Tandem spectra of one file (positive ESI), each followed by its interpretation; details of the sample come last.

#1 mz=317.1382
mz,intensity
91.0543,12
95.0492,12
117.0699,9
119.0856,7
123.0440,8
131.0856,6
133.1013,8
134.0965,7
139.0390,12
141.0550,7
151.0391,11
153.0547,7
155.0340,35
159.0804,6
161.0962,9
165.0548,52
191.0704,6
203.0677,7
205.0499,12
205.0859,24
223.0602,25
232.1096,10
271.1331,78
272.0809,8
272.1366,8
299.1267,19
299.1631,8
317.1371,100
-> Assigned ions: 271.1331 C17H19O3+, 165.0548 C9H9O3+. Ion formula C18H21O5+; adduct and structure open. (p = 1.00). Retention 307 s.

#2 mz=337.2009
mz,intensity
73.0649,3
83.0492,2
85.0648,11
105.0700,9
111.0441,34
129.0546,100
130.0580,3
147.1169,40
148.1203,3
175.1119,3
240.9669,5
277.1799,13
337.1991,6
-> Fragments: 277.1799 C17H25O3+, 129.0546 C6H9O3+, 111.0441 C6H7O2+, 85.0648 C5H9O+. Tentative composition C19H29O5+. (p = 0.77). Retention 307 s.

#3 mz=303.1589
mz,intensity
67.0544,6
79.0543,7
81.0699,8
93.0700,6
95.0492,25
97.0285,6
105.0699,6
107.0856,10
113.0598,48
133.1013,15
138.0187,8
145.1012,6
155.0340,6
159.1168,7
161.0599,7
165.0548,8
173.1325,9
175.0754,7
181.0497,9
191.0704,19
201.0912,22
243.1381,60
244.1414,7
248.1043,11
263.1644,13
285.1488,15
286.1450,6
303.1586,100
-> Peaks explained: 243.1381 C16H19O2+, 113.0598 C6H9O2+, 95.0492 C6H7O+. Ion formula C18H23O4+; adduct and structure open. (p = 1.00). Retention 308 s.

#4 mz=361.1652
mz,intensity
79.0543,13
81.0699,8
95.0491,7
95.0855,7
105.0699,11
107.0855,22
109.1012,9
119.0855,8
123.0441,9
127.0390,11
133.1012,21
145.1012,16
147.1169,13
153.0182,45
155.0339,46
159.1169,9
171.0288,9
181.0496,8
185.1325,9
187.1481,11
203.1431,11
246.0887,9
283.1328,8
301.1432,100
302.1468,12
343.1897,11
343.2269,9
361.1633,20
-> C20H25O6+; most likely C20H24O6 as [M+H]+. No structure assigned. (p = 0.91). Retention 308 s.

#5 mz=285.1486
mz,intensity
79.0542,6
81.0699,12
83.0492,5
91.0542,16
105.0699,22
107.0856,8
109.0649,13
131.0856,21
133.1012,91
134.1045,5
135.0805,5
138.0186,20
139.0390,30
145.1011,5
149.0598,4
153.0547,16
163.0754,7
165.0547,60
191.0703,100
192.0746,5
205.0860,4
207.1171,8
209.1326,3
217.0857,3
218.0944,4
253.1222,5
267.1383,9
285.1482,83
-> Assigned ions: 191.0703 C11H11O3+, 165.0547 C9H9O3+, 153.0547 C8H9O3+, 139.0390 C7H7O3+, 131.0856 C10H11+, 105.0699 C8H9+. Ion formula C18H21O3+; adduct and structure open. (p = 0.99). Retention 309 s.

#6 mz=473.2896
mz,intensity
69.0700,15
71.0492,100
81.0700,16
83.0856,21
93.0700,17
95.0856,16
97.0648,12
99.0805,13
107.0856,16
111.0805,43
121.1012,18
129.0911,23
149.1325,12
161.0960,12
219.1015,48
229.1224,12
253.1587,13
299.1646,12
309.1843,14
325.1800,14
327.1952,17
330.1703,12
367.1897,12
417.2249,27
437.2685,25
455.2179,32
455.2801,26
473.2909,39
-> Assigned ions: 219.1015 C13H15O3+, 71.0492 C4H7O+. Ion formula C28H41O6+; adduct and structure open. (p = 1.00). Retention 310 s.

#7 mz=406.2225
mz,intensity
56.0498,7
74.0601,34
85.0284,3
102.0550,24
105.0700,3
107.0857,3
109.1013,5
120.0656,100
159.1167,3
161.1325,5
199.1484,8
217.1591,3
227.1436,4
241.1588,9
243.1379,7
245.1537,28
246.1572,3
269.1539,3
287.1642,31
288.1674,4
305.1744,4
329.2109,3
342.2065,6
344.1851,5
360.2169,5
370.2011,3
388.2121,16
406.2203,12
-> Peaks explained: 388.2121 C22H30NO5+, 287.1642 C18H23O3+, 245.1537 C16H21O2+, 120.0656 C4H10NO3+, 102.0550 C4H8NO2+, 74.0601 C3H8NO+. C22H32NO6+; most likely C22H31NO6 as [M+H]+. No structure assigned. (p = 0.78). Retention 310 s.

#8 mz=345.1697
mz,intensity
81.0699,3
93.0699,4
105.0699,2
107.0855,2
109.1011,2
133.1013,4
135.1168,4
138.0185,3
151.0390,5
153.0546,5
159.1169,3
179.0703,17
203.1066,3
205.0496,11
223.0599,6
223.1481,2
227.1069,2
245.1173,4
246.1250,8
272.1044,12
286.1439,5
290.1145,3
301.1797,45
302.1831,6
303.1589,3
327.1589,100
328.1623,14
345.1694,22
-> Fragments: 327.1589 C20H23O4+, 301.1797 C19H25O3+, 205.0496 C11H9O4+, 179.0703 C10H11O3+. Ion formula C20H25O5+; adduct and structure open. (p = 1.00). Retention 311 s.

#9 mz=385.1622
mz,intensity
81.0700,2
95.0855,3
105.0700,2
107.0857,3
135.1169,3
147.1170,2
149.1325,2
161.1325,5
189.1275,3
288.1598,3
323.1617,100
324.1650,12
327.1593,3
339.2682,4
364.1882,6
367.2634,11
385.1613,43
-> Fragments: 323.1617 C19H24NaO3+, 161.1325 C12H17+. C20H26NaO6+; most likely C20H26O6 as [M+Na]+. No structure assigned. (p = 0.96). Retention 311 s.

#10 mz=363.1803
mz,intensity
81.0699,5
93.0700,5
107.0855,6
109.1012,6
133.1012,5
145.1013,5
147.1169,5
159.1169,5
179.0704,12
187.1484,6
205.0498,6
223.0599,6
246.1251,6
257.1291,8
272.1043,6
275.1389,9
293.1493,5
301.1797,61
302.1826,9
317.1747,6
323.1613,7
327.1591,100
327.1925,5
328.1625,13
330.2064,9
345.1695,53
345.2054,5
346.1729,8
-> Assigned ions: 345.1695 C20H25O5+, 327.1591 C20H23O4+, 317.1747 C19H25O4+, 301.1797 C19H25O3+, 179.0704 C10H11O3+, 109.1012 C8H13+. C20H27O6+; most likely C20H26O6 as [M+H]+. No structure assigned. (p = 0.93). Retention 311 s.

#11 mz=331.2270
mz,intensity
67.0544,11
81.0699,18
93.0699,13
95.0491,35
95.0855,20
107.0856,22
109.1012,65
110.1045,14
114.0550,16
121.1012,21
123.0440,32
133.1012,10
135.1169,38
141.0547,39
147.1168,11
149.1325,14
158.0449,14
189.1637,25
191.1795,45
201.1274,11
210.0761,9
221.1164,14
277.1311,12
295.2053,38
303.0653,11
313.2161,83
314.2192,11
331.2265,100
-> Main product ions: 313.2161 C21H29O2+, 109.1012 C8H13+. Ion formula C21H31O3+; adduct and structure open. Class: Prenol lipids. (p = 1.00). Retention 311 s.

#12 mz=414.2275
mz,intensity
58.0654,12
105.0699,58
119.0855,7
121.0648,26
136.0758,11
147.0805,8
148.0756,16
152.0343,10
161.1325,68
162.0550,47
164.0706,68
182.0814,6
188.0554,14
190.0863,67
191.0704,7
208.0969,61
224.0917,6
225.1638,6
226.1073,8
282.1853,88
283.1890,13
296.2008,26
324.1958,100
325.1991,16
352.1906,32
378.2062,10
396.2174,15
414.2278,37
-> Fragment formulas: 324.1958 C21H26NO2+, 282.1853 C19H24NO+. Ion formula C24H32NO5+; adduct and structure open. (p = 0.99). Retention 311 s.

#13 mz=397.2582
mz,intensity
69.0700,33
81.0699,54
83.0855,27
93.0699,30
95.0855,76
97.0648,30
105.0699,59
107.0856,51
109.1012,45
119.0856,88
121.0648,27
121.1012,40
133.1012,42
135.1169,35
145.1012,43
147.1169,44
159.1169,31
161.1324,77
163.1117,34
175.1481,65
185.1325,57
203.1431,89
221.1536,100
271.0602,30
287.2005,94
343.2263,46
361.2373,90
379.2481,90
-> Fragment formulas: 287.2005 C19H27O2+, 221.1536 C14H21O2+. Ion formula C22H37O6+; adduct and structure open. (p = 0.95). Retention 312 s.

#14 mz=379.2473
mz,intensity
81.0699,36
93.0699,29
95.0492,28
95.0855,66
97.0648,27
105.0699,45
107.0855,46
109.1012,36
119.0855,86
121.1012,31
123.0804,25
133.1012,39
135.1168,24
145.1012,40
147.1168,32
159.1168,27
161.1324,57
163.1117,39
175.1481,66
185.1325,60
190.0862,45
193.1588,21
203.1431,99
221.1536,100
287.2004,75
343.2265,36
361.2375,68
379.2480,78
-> Ion formula C22H35O5+; adduct and structure open. (p = 1.00). Retention 312 s.

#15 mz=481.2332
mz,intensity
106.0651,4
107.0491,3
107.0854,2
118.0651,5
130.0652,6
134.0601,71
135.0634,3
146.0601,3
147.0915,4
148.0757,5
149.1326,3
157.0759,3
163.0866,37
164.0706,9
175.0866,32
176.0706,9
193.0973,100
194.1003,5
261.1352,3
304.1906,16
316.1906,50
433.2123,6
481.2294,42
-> Main product ions: 193.0973 C10H13N2O2+, 134.0601 C8H8NO+. Ion formula C27H33N2O6+; adduct and structure open. (p = 0.94). Retention 312 s.

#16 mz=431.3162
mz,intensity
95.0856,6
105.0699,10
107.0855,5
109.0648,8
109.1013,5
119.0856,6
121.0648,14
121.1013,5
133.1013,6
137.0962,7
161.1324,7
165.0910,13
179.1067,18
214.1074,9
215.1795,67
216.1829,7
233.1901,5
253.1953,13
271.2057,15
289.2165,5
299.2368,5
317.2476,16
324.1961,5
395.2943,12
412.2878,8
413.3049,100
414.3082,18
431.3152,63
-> Fragment formulas: 413.3049 C27H41O3+, 215.1795 C16H23+, 179.1067 C11H15O2+. Ion formula C27H43O4+; adduct and structure open. (p = 1.00). Retention 312 s.

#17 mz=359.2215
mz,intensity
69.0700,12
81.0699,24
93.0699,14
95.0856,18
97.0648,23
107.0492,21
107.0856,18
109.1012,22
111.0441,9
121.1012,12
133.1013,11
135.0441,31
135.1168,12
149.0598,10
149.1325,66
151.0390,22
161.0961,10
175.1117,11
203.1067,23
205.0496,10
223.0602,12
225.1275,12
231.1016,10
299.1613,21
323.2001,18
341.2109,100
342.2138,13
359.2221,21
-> Fragments: 341.2109 C22H29O3+, 203.1067 C13H15O2+, 149.1325 C11H17+, 135.0441 C8H7O2+, 97.0648 C6H9O+, 81.0699 C6H9+. Ion formula C22H31O4+; adduct and structure open. (p = 1.00). Retention 313 s.

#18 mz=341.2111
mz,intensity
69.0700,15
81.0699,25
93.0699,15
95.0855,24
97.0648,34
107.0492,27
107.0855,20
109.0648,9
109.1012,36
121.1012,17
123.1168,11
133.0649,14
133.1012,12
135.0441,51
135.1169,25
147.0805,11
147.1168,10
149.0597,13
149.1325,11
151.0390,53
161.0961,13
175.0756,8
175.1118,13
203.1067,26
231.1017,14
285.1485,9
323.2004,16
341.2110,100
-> Ion formula C22H29O3+; adduct and structure open. (p = 1.00). Retention 313 s.

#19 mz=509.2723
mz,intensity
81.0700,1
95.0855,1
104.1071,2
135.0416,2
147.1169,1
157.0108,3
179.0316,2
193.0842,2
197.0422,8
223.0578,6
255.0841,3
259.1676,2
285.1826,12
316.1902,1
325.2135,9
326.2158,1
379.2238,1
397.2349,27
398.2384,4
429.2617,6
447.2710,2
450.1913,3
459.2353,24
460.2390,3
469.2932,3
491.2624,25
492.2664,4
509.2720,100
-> C25H42NaO9+; most likely C25H42O9 as [M+Na]+. No structure assigned. (p = 0.99). Retention 313 s.

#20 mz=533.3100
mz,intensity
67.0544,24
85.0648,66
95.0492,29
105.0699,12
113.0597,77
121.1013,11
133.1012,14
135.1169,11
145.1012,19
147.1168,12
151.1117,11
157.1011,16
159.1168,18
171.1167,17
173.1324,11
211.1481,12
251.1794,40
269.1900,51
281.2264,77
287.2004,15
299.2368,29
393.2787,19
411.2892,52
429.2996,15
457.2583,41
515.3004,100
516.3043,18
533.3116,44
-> Peaks explained: 515.3004 C30H43O7+, 281.2264 C21H29+, 113.0597 C6H9O2+, 85.0648 C5H9O+. Ion formula C30H45O8+; adduct and structure open. (p = 0.99). Retention 315 s.

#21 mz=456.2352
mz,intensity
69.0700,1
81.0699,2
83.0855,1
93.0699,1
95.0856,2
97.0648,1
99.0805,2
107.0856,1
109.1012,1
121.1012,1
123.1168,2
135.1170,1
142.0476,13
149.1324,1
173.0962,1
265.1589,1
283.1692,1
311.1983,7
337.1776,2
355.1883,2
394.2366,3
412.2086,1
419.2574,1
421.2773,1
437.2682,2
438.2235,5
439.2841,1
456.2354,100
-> Fragments: 311.1983 C19H28NaO2+, 142.0476 C4H9NNaO3+. C24H35NNaO6+; most likely C24H35NO6 as [M+Na]+. No structure assigned. (p = 0.98). Retention 316 s.

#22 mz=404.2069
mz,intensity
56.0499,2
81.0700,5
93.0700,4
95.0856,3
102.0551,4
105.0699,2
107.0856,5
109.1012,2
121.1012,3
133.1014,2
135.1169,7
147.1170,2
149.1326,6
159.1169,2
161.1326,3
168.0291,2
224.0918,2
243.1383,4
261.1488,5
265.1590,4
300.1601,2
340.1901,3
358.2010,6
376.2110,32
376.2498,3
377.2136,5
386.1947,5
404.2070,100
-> Main product ions: 376.2110 C21H30NO5+, 358.2010 C21H28NO4+, 149.1326 C11H17+, 135.1169 C10H15+. C22H30NO6+; most likely C22H29NO6 as [M+H]+. No structure assigned. (p = 0.86). Retention 317 s.

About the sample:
Sample origin: Alternaria
Mass spectrometer: Q Exactive
Sample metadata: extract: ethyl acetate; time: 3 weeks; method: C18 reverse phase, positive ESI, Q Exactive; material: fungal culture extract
Study: Chemical and Genetic Fungal Diversity
